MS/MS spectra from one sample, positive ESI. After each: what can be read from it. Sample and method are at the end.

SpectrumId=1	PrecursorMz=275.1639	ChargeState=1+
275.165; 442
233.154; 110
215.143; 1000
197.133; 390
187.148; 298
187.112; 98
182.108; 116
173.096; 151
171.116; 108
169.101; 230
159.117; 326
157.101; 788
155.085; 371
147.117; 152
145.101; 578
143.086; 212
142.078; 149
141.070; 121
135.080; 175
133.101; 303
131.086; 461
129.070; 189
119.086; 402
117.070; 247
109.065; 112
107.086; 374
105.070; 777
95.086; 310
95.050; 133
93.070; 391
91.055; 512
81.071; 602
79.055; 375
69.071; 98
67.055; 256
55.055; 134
Ion formula C17H23O3+; adduct and structure open. CE 27.5.
Annotated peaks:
  55.055 = C4H7+
  67.055 = C5H7+
  69.071 = C5H9+
  79.055 = C6H7+ (C11H16O3 lost)
  81.071 = C6H9+ (C11H14O3 lost)
  91.055 = C7H7+ (C10H16O3 lost)
  93.070 = C7H9+ (C10H14O3 lost)
  95.050 = C6H7O+ (C11H16O2 lost)
  95.086 = C7H11+ (C10H12O3 lost)
  105.070 = C8H9+ (C9H14O3 lost)
  107.086 = C8H11+ (C9H12O3 lost)
  109.065 = C7H9O+ (C10H14O2 lost)
  117.070 = C9H9+ (C8H14O3 lost)
  119.086 = C9H11+ (C8H12O3 lost)
  129.070 = C10H9+ (C7H14O3 lost)
  131.086 = C10H11+ (C7H12O3 lost)
  133.101 = C10H13+ (C7H10O3 lost)
  135.080 = C9H11O+ (C8H12O2 lost)
  141.070 = C11H9+ (C6H14O3 lost)
  142.078 = C11H10+•
  143.086 = C11H11+ (C6H12O3 lost)
  145.101 = C11H13+ (C6H10O3 lost)
  147.117 = C11H15+ (C6H8O3 lost)
  155.085 = C12H11+ (C5H12O3 lost)
  157.101 = C12H13+ (C5H10O3 lost)
  159.117 = C12H15+ (C5H8O3 lost)
  169.101 = C13H13+ (C4H10O3 lost)
  171.116 = C13H15+ (C4H8O3 lost)
  173.096 = C12H13O+ (C5H10O2 lost)
  182.108 = C14H14+•
  187.112 = C13H15O+ (C4H8O2 lost)
  187.148 = C14H19+ (C3H4O3 lost)
  197.133 = C15H17+ (C2H6O3 lost)
  215.143 = C15H19O+ (C2H4O2 lost)
  233.154 = C15H21O2+ (C2H2O lost)
  275.165 = C17H23O3+ (precursor)

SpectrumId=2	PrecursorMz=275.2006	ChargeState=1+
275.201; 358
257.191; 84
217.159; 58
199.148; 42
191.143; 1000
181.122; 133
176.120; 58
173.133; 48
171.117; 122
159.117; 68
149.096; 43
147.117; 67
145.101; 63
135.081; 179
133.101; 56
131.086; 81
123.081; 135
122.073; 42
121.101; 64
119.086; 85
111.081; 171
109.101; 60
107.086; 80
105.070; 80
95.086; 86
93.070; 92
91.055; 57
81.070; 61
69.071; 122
Ion formula C18H27O2+; adduct and structure open. CE 27.5.
Annotated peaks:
  69.071 = C5H9+
  81.070 = C6H9+ (C12H18O2 lost)
  91.055 = C7H7+ (C11H20O2 lost)
  93.070 = C7H9+ (C11H18O2 lost)
  95.086 = C7H11+ (C11H16O2 lost)
  105.070 = C8H9+ (C10H18O2 lost)
  107.086 = C8H11+ (C10H16O2 lost)
  109.101 = C8H13+ (C10H14O2 lost)
  111.081 = C7H11O+ (C11H16O lost)
  119.086 = C9H11+ (C9H16O2 lost)
  121.101 = C9H13+ (C9H14O2 lost)
  123.081 = C8H11O+ (C10H16O lost)
  131.086 = C10H11+ (C8H16O2 lost)
  133.101 = C10H13+ (C8H14O2 lost)
  135.081 = C9H11O+ (C9H16O lost)
  145.101 = C11H13+ (C7H14O2 lost)
  147.117 = C11H15+ (C7H12O2 lost)
  149.096 = C10H13O+ (C8H14O lost)
  159.117 = C12H15+ (C6H12O2 lost)
  171.117 = C13H15+ (C5H12O2 lost)
  173.133 = C13H17+ (C5H10O2 lost)
  181.122 = C11H17O2+ (C7H10 lost)
  191.143 = C13H19O+ (C5H8O lost)
  199.148 = C15H19+ (C3H8O2 lost)
  217.159 = C15H21O+ (C3H6O lost)
  257.191 = C18H25O+ (H2O lost)
  275.201 = C18H27O2+ (precursor)
Possible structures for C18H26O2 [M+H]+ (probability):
  CC(=O)C=CC=C(C)C=CC12OC1(C)CCCC2(C)C, p=36%
  CC(=O)CCC=C(C)C=CC1=C(C)C(=O)CCC1(C)C, p=17%
  CC(=O)CCC=C(C)C=CC1C(C)=CC(=O)CC1(C)C, p=4%
  CC(=O)C=CC1(C)C(C)CCC2(C)C(C)=CC(=O)CC21, p=4%
  none of these, p=39%

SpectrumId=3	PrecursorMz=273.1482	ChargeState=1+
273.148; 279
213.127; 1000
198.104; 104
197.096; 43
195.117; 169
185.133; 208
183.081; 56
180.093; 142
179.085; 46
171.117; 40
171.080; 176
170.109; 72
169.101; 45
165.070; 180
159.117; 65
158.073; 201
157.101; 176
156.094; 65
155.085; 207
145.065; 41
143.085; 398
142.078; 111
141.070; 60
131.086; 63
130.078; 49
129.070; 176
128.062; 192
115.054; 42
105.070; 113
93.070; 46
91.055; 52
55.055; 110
Level 3: related to the [M+H-H2O]+ ion of reynosin, C=C1C(=O)OC2C1CCC1(C)C(O)CCC(=C)C21, with +C2H2O (+42.0106 Da). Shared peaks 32, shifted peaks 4. Ion formula C17H21O3+. The link is tentative. CE 27.5.
Annotated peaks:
  91.055 = C7H7+ (C10H14O3 lost)
  93.070 = C7H9+ (C10H12O3 lost)
  105.070 = C8H9+ (C9H12O3 lost)
  115.054 = C9H7+ (C8H14O3 lost)
  128.062 = C10H8+•
  129.070 = C10H9+ (C7H12O3 lost)
  131.086 = C10H11+ (C7H10O3 lost)
  141.070 = C11H9+ (C6H12O3 lost)
  142.078 = C11H10+•
  143.085 = C11H11+ (C6H10O3 lost)
  145.065 = C10H9O+ (C7H12O2 lost)
  155.085 = C12H11+ (C5H10O3 lost)
  157.101 = C12H13+ (C5H8O3 lost)
  158.073 = C11H10O+•
  159.117 = C12H15+ (C5H6O3 lost)
  169.101 = C13H13+ (C4H8O3 lost)
  171.080 = C12H11O+ (C5H10O2 lost)
  171.117 = C13H15+ (C4H6O3 lost)
  179.085 = C14H11+ (C3H10O3 lost)
  180.093 = C14H12+•
  183.081 = C13H11O+ (C4H10O2 lost)
  185.133 = C14H17+ (C3H4O3 lost)
  195.117 = C15H15+ (C2H6O3 lost)
  197.096 = C14H13O+ (C3H8O2 lost)
  198.104 = C14H14O+•
  213.127 = C15H17O+ (C2H4O2 lost)
  273.148 = C17H21O3+ (precursor)

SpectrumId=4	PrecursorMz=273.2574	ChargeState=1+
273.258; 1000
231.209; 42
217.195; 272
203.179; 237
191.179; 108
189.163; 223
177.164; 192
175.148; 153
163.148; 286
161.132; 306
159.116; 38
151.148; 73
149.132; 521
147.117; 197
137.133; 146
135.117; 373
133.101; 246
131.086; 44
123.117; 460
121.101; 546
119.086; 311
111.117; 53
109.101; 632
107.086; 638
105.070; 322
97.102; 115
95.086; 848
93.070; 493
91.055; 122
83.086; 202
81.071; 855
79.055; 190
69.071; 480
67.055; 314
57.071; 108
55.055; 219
Ion formula C20H33+; adduct and structure open. CE 27.5.
Annotated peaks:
  55.055 = C4H7+
  57.071 = C4H9+
  67.055 = C5H7+
  69.071 = C5H9+
  79.055 = C6H7+ (C14H26 lost)
  81.071 = C6H9+ (C14H24 lost)
  83.086 = C6H11+ (C14H22 lost)
  91.055 = C7H7+ (C13H26 lost)
  93.070 = C7H9+ (C13H24 lost)
  95.086 = C7H11+ (C13H22 lost)
  97.102 = C7H13+ (C13H20 lost)
  105.070 = C8H9+ (C12H24 lost)
  107.086 = C8H11+ (C12H22 lost)
  109.101 = C8H13+ (C12H20 lost)
  111.117 = C8H15+ (C12H18 lost)
  119.086 = C9H11+ (C11H22 lost)
  121.101 = C9H13+ (C11H20 lost)
  123.117 = C9H15+ (C11H18 lost)
  131.086 = C10H11+ (C10H22 lost)
  133.101 = C10H13+ (C10H20 lost)
  135.117 = C10H15+ (C10H18 lost)
  137.133 = C10H17+ (C10H16 lost)
  147.117 = C11H15+ (C9H18 lost)
  149.132 = C11H17+ (C9H16 lost)
  151.148 = C11H19+ (C9H14 lost)
  159.116 = C12H15+ (C8H18 lost)
  161.132 = C12H17+ (C8H16 lost)
  163.148 = C12H19+ (C8H14 lost)
  175.148 = C13H19+ (C7H14 lost)
  177.164 = C13H21+ (C7H12 lost)
  189.163 = C14H21+ (C6H12 lost)
  191.179 = C14H23+ (C6H10 lost)
  203.179 = C15H23+ (C5H10 lost)
  217.195 = C16H25+ (C4H8 lost)
  273.258 = C20H33+ (precursor)

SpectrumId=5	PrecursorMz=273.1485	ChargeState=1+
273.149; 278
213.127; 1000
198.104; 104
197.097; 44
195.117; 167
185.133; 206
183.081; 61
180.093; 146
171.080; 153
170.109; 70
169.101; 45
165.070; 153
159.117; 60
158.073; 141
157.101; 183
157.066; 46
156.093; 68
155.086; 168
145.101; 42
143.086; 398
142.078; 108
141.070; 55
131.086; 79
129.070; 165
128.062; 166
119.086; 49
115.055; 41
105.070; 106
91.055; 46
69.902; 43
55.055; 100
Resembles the [M+H-H2O]+ spectrum of reynosin (C=C1C(=O)OC2C1CCC1(C)C(O)CCC(=C)C21, m/z 231.1380); the precursor differs by +C2H2O. 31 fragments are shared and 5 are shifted. Ion formula C17H21O3+. The formula is firmer than the structure. CE 27.5.
Annotated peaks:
  91.055 = C7H7+ (C10H14O3 lost)
  105.070 = C8H9+ (C9H12O3 lost)
  115.055 = C9H7+ (C8H14O3 lost)
  119.086 = C9H11+ (C8H10O3 lost)
  128.062 = C10H8+•
  129.070 = C10H9+ (C7H12O3 lost)
  131.086 = C10H11+ (C7H10O3 lost)
  141.070 = C11H9+ (C6H12O3 lost)
  142.078 = C11H10+•
  143.086 = C11H11+ (C6H10O3 lost)
  145.101 = C11H13+ (C6H8O3 lost)
  155.086 = C12H11+ (C5H10O3 lost)
  157.066 = C11H9O+ (C6H12O2 lost)
  157.101 = C12H13+ (C5H8O3 lost)
  158.073 = C11H10O+•
  159.117 = C12H15+ (C5H6O3 lost)
  169.101 = C13H13+ (C4H8O3 lost)
  171.080 = C12H11O+ (C5H10O2 lost)
  180.093 = C14H12+•
  183.081 = C13H11O+ (C4H10O2 lost)
  185.133 = C14H17+ (C3H4O3 lost)
  195.117 = C15H15+ (C2H6O3 lost)
  197.097 = C14H13O+ (C3H8O2 lost)
  198.104 = C14H14O+•
  213.127 = C15H17O+ (C2H4O2 lost)
  273.149 = C17H21O3+ (precursor)

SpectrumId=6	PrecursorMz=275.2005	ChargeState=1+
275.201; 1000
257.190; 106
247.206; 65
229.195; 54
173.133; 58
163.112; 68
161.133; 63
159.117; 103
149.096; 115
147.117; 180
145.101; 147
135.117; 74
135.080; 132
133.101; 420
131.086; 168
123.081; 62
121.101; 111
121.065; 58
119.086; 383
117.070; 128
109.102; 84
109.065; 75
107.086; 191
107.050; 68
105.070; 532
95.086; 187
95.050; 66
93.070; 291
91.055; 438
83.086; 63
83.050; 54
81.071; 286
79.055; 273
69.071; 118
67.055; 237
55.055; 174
Ion formula C18H27O2+; adduct and structure open. Class: Fatty Acyls. CE 27.5.
Annotated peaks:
  55.055 = C4H7+
  67.055 = C5H7+
  69.071 = C5H9+
  79.055 = C6H7+ (C12H20O2 lost)
  81.071 = C6H9+ (C12H18O2 lost)
  83.050 = C5H7O+ (C13H20O lost)
  83.086 = C6H11+ (C12H16O2 lost)
  91.055 = C7H7+ (C11H20O2 lost)
  93.070 = C7H9+ (C11H18O2 lost)
  95.050 = C6H7O+ (C12H20O lost)
  95.086 = C7H11+ (C11H16O2 lost)
  105.070 = C8H9+ (C10H18O2 lost)
  107.050 = C7H7O+ (C11H20O lost)
  107.086 = C8H11+ (C10H16O2 lost)
  109.065 = C7H9O+ (C11H18O lost)
  109.102 = C8H13+ (C10H14O2 lost)
  117.070 = C9H9+ (C9H18O2 lost)
  119.086 = C9H11+ (C9H16O2 lost)
  121.065 = C8H9O+ (C10H18O lost)
  121.101 = C9H13+ (C9H14O2 lost)
  123.081 = C8H11O+ (C10H16O lost)
  131.086 = C10H11+ (C8H16O2 lost)
  133.101 = C10H13+ (C8H14O2 lost)
  135.080 = C9H11O+ (C9H16O lost)
  135.117 = C10H15+ (C8H12O2 lost)
  145.101 = C11H13+ (C7H14O2 lost)
  147.117 = C11H15+ (C7H12O2 lost)
  149.096 = C10H13O+ (C8H14O lost)
  159.117 = C12H15+ (C6H12O2 lost)
  161.133 = C12H17+ (C6H10O2 lost)
  163.112 = C11H15O+ (C7H12O lost)
  173.133 = C13H17+ (C5H10O2 lost)
  229.195 = C17H25+ (CH2O2 lost)
  247.206 = C17H27O+ (CO lost)
  257.190 = C18H25O+ (H2O lost)
  275.201 = C18H27O2+ (precursor)

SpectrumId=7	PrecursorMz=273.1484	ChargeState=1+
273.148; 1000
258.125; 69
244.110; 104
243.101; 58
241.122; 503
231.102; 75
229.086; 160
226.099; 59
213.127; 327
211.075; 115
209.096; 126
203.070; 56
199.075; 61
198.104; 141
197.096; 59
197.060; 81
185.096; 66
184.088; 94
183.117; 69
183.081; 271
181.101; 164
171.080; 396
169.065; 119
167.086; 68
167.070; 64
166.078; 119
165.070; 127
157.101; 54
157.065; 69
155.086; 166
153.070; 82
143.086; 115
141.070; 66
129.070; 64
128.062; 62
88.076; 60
Formula only (level 4): ion C17H21O3+; adduct uncertain. CE 27.5.
Annotated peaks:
  128.062 = C10H8+•
  129.070 = C10H9+ (C7H12O3 lost)
  141.070 = C11H9+ (C6H12O3 lost)
  143.086 = C11H11+ (C6H10O3 lost)
  153.070 = C12H9+ (C5H12O3 lost)
  155.086 = C12H11+ (C5H10O3 lost)
  157.065 = C11H9O+ (C6H12O2 lost)
  157.101 = C12H13+ (C5H8O3 lost)
  166.078 = C13H10+•
  167.070 = C9H11O3+ (C8H10 lost)
  167.086 = C13H11+ (C4H10O3 lost)
  169.065 = C12H9O+ (C5H12O2 lost)
  171.080 = C12H11O+ (C5H10O2 lost)
  181.101 = C14H13+ (C3H8O3 lost)
  183.081 = C13H11O+ (C4H10O2 lost)
  183.117 = C14H15+ (C3H6O3 lost)
  184.088 = C13H12O+•
  185.096 = C13H13O+ (C4H8O2 lost)
  197.096 = C14H13O+ (C3H8O2 lost)
  198.104 = C14H14O+•
  199.075 = C13H11O2+ (C4H10O lost)
  203.070 = C12H11O3+ (C5H10 lost)
  209.096 = C15H13O+ (C2H8O2 lost)
  211.075 = C14H11O2+ (C3H10O lost)
  213.127 = C15H17O+ (C2H4O2 lost)
  226.099 = C15H14O2+•
  229.086 = C14H13O3+ (C3H8 lost)
  231.102 = C14H15O3+ (C3H6 lost)
  241.122 = C16H17O2+ (CH4O lost)
  243.101 = C15H15O3+ (C2H6 lost)
  244.110 = C15H16O3+•
  258.125 = C16H18O3+•
  273.148 = C17H21O3+ (precursor)

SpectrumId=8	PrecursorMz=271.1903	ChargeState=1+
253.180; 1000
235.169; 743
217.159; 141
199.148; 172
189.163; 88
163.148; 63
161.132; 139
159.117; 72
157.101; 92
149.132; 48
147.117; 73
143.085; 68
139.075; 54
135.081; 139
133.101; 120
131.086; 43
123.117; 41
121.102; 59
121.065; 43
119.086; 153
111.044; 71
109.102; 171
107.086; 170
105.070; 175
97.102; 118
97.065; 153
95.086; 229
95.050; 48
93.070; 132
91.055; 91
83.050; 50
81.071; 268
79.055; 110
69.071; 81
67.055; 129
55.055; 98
Ion formula C15H27O4+; adduct and structure open. CE 27.5.
Annotated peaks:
  55.055 = C4H7+
  67.055 = C5H7+
  69.071 = C5H9+
  79.055 = C6H7+ (C9H20O4 lost)
  81.071 = C6H9+ (C9H18O4 lost)
  83.050 = C5H7O+ (C10H20O3 lost)
  91.055 = C7H7+ (C8H20O4 lost)
  93.070 = C7H9+ (C8H18O4 lost)
  95.050 = C6H7O+ (C9H20O3 lost)
  95.086 = C7H11+ (C8H16O4 lost)
  97.065 = C6H9O+ (C9H18O3 lost)
  97.102 = C7H13+ (C8H14O4 lost)
  105.070 = C8H9+ (C7H18O4 lost)
  107.086 = C8H11+ (C7H16O4 lost)
  109.102 = C8H13+ (C7H14O4 lost)
  111.044 = C6H7O2+ (C9H20O2 lost)
  119.086 = C9H11+ (C6H16O4 lost)
  121.065 = C8H9O+ (C7H18O3 lost)
  121.102 = C9H13+ (C6H14O4 lost)
  123.117 = C9H15+ (C6H12O4 lost)
  131.086 = C10H11+ (C5H16O4 lost)
  133.101 = C10H13+ (C5H14O4 lost)
  135.081 = C9H11O+ (C6H16O3 lost)
  139.075 = C8H11O2+ (C7H16O2 lost)
  143.085 = C11H11+ (C4H16O4 lost)
  147.117 = C11H15+ (C4H12O4 lost)
  149.132 = C11H17+ (C4H10O4 lost)
  157.101 = C12H13+ (C3H14O4 lost)
  159.117 = C12H15+ (C3H12O4 lost)
  161.132 = C12H17+ (C3H10O4 lost)
  163.148 = C12H19+ (C3H8O4 lost)
  189.163 = C14H21+ (CH6O4 lost)
  199.148 = C15H19+ (H8O4 lost)
  217.159 = C15H21O+ (3 H2O lost)
  235.169 = C15H23O2+ (2 H2O lost)
  253.180 = C15H25O3+ (H2O lost)

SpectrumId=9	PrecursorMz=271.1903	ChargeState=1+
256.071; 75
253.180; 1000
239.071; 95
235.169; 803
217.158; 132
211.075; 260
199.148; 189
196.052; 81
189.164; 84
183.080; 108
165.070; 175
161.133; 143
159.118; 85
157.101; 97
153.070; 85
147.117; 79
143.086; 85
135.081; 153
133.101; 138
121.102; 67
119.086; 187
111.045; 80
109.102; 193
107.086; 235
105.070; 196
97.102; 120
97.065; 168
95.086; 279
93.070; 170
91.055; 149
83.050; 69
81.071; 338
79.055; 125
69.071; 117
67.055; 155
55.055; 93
Ion formula C15H27O4+; adduct and structure open. CE 27.5.
Annotated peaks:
  55.055 = C4H7+
  67.055 = C5H7+
  69.071 = C5H9+
  79.055 = C6H7+ (C9H20O4 lost)
  81.071 = C6H9+ (C9H18O4 lost)
  83.050 = C5H7O+ (C10H20O3 lost)
  91.055 = C7H7+ (C8H20O4 lost)
  93.070 = C7H9+ (C8H18O4 lost)
  95.086 = C7H11+ (C8H16O4 lost)
  97.065 = C6H9O+ (C9H18O3 lost)
  97.102 = C7H13+ (C8H14O4 lost)
  105.070 = C8H9+ (C7H18O4 lost)
  107.086 = C8H11+ (C7H16O4 lost)
  109.102 = C8H13+ (C7H14O4 lost)
  111.045 = C6H7O2+ (C9H20O2 lost)
  119.086 = C9H11+ (C6H16O4 lost)
  121.102 = C9H13+ (C6H14O4 lost)
  133.101 = C10H13+ (C5H14O4 lost)
  135.081 = C9H11O+ (C6H16O3 lost)
  143.086 = C11H11+ (C4H16O4 lost)
  147.117 = C11H15+ (C4H12O4 lost)
  157.101 = C12H13+ (C3H14O4 lost)
  159.118 = C12H15+ (C3H12O4 lost)
  161.133 = C12H17+ (C3H10O4 lost)
  189.164 = C14H21+ (CH6O4 lost)
  199.148 = C15H19+ (H8O4 lost)
  217.158 = C15H21O+ (3 H2O lost)
  235.169 = C15H23O2+ (2 H2O lost)
  253.180 = C15H25O3+ (H2O lost)

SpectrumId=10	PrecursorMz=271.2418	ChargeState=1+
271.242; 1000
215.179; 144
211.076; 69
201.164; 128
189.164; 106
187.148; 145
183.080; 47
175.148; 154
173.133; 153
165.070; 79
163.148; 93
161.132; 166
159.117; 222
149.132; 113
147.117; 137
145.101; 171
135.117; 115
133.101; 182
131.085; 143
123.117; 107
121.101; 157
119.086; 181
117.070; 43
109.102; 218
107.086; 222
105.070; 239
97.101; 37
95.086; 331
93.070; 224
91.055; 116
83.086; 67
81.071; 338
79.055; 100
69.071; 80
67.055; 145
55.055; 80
Ion formula C20H31+; adduct and structure open. CE 27.5.
Annotated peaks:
  55.055 = C4H7+
  67.055 = C5H7+
  69.071 = C5H9+
  79.055 = C6H7+ (C14H24 lost)
  81.071 = C6H9+ (C14H22 lost)
  83.086 = C6H11+ (C14H20 lost)
  91.055 = C7H7+ (C13H24 lost)
  93.070 = C7H9+ (C13H22 lost)
  95.086 = C7H11+ (C13H20 lost)
  97.101 = C7H13+ (C13H18 lost)
  105.070 = C8H9+ (C12H22 lost)
  107.086 = C8H11+ (C12H20 lost)
  109.102 = C8H13+ (C12H18 lost)
  117.070 = C9H9+ (C11H22 lost)
  119.086 = C9H11+ (C11H20 lost)
  121.101 = C9H13+ (C11H18 lost)
  123.117 = C9H15+ (C11H16 lost)
  131.085 = C10H11+ (C10H20 lost)
  133.101 = C10H13+ (C10H18 lost)
  135.117 = C10H15+ (C10H16 lost)
  145.101 = C11H13+ (C9H18 lost)
  147.117 = C11H15+ (C9H16 lost)
  149.132 = C11H17+ (C9H14 lost)
  159.117 = C12H15+ (C8H16 lost)
  161.132 = C12H17+ (C8H14 lost)
  163.148 = C12H19+ (C8H12 lost)
  173.133 = C13H17+ (C7H14 lost)
  175.148 = C13H19+ (C7H12 lost)
  187.148 = C14H19+ (C6H12 lost)
  189.164 = C14H21+ (C6H10 lost)
  201.164 = C15H21+ (C5H10 lost)
  215.179 = C16H23+ (C4H8 lost)
  271.242 = C20H31+ (precursor)

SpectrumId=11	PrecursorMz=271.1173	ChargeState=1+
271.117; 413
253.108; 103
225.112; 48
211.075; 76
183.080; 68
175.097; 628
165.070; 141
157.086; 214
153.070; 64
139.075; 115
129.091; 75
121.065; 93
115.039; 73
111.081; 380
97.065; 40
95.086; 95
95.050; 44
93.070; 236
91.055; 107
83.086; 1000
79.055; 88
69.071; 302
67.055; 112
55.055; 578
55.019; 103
Ion formula C13H19O6+; adduct and structure open. CE 27.5.
Annotated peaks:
  55.019 = C3H3O+
  55.055 = C4H7+
  67.055 = C5H7+
  69.071 = C5H9+
  79.055 = C6H7+ (C7H12O6 lost)
  83.086 = C6H11+ (C7H8O6 lost)
  91.055 = C7H7+ (C6H12O6 lost)
  93.070 = C7H9+ (C6H10O6 lost)
  95.050 = C6H7O+ (C7H12O5 lost)
  95.086 = C7H11+ (C6H8O6 lost)
  97.065 = C6H9O+ (C7H10O5 lost)
  111.081 = C7H11O+ (C6H8O5 lost)
  115.039 = C5H7O3+ (C8H12O3 lost)
  121.065 = C8H9O+ (C5H10O5 lost)
  129.091 = C7H13O2+ (C6H6O4 lost)
  139.075 = C8H11O2+ (C5H8O4 lost)
  153.070 = C12H9+ (CH10O6 lost)
  157.086 = C8H13O3+ (C5H6O3 lost)
  175.097 = C8H15O4+ (C5H4O2 lost)
  225.112 = C12H17O4+ (CH2O2 lost)
  253.108 = C13H17O5+ (H2O lost)
  271.117 = C13H19O6+ (precursor)

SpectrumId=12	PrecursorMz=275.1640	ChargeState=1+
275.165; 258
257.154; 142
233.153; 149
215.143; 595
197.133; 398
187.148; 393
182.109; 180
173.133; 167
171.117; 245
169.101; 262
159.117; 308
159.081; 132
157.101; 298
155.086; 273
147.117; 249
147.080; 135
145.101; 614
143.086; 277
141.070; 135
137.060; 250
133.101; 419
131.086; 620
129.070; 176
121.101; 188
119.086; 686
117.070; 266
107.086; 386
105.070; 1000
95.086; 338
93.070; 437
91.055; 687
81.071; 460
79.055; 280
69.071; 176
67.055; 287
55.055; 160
Ion formula C17H23O3+; adduct and structure open. CE 27.5.
Annotated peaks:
  55.055 = C4H7+
  67.055 = C5H7+
  69.071 = C5H9+
  79.055 = C6H7+ (C11H16O3 lost)
  81.071 = C6H9+ (C11H14O3 lost)
  91.055 = C7H7+ (C10H16O3 lost)
  93.070 = C7H9+ (C10H14O3 lost)
  95.086 = C7H11+ (C10H12O3 lost)
  105.070 = C8H9+ (C9H14O3 lost)
  107.086 = C8H11+ (C9H12O3 lost)
  117.070 = C9H9+ (C8H14O3 lost)
  119.086 = C9H11+ (C8H12O3 lost)
  121.101 = C9H13+ (C8H10O3 lost)
  129.070 = C10H9+ (C7H14O3 lost)
  131.086 = C10H11+ (C7H12O3 lost)
  133.101 = C10H13+ (C7H10O3 lost)
  137.060 = C8H9O2+ (C9H14O lost)
  141.070 = C11H9+ (C6H14O3 lost)
  143.086 = C11H11+ (C6H12O3 lost)
  145.101 = C11H13+ (C6H10O3 lost)
  147.080 = C10H11O+ (C7H12O2 lost)
  147.117 = C11H15+ (C6H8O3 lost)
  155.086 = C12H11+ (C5H12O3 lost)
  157.101 = C12H13+ (C5H10O3 lost)
  159.081 = C11H11O+ (C6H12O2 lost)
  159.117 = C12H15+ (C5H8O3 lost)
  169.101 = C13H13+ (C4H10O3 lost)
  171.117 = C13H15+ (C4H8O3 lost)
  173.133 = C13H17+ (C4H6O3 lost)
  182.109 = C14H14+•
  187.148 = C14H19+ (C3H4O3 lost)
  197.133 = C15H17+ (C2H6O3 lost)
  215.143 = C15H19O+ (C2H4O2 lost)
  233.153 = C15H21O2+ (C2H2O lost)
  257.154 = C17H21O2+ (H2O lost)
  275.165 = C17H23O3+ (precursor)

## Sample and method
Study organism: Liriodendron chinense
MS platform: Q Exactive
Study: Reference metabolome of Liriodendron chinense, several tissues, redundant spectra removed
